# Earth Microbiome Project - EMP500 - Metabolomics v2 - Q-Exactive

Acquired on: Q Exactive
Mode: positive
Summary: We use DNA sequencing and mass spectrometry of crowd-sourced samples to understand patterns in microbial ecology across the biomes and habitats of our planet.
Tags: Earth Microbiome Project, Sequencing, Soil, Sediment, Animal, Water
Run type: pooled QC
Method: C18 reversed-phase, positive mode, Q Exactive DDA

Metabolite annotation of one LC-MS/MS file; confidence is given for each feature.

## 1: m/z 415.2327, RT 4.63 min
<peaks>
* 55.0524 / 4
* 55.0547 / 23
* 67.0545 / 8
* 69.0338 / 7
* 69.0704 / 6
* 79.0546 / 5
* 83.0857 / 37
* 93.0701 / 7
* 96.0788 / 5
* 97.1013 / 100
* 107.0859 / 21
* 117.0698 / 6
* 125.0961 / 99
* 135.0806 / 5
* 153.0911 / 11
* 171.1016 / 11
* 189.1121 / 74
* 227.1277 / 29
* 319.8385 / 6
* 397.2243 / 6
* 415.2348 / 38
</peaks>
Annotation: Ion formula C21H35O8+; adduct and structure open. Confidence 0.94.
Peaks:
55.0547 = C4H7+
67.0545 = C5H7+
69.0338 = C4H5O+
69.0704 = C5H9+
79.0546 = C6H7+
83.0857 = C6H11+
93.0701 = C7H9+
97.1013 = C7H13+
107.0859 = C8H11+
117.0698 = C9H9+
125.0961 = C8H13O+
135.0806 = C9H11O+
153.0911 = C9H13O2+
171.1016 = C9H15O3+
189.1121 = C9H17O4+
227.1277 = C12H19O4+ loss of C9H16O4
415.2348 = precursor

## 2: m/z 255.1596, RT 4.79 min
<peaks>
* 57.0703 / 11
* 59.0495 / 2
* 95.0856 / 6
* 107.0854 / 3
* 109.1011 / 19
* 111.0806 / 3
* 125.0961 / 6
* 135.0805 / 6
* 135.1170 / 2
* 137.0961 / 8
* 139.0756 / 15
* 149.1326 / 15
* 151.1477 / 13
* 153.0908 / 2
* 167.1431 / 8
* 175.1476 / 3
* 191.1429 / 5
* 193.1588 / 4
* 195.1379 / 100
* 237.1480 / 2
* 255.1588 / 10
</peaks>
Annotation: Ion formula C14H23O4+; adduct and structure open. Confidence 0.99.
Peaks:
57.0703 = C4H9+ loss of C10H14O4
95.0856 = C7H11+ loss of C7H12O4
109.1011 = C8H13+ loss of C6H10O4
125.0961 = C8H13O+ loss of C6H10O3
135.0805 = C9H11O+ loss of C5H12O3
137.0961 = C9H13O+ loss of C5H10O3
139.0756 = C8H11O2+ loss of C6H12O2
149.1326 = C11H17+ loss of C3H6O4
151.1477 = C11H19+ loss of C3H4O4
167.1431 = C11H19O+ loss of C3H4O3
191.1429 = C13H19O+ loss of CH2O2 + H2O
195.1379 = C12H19O2+ loss of C2H4O2
255.1588 = precursor

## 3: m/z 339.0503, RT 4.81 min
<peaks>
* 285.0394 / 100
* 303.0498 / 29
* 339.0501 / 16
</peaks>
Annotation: Ion formula probably C18H11O7+. Confidence 0.50.
Peaks:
285.0394 = C15H9O6+ loss of C3H2O
339.0501 = precursor
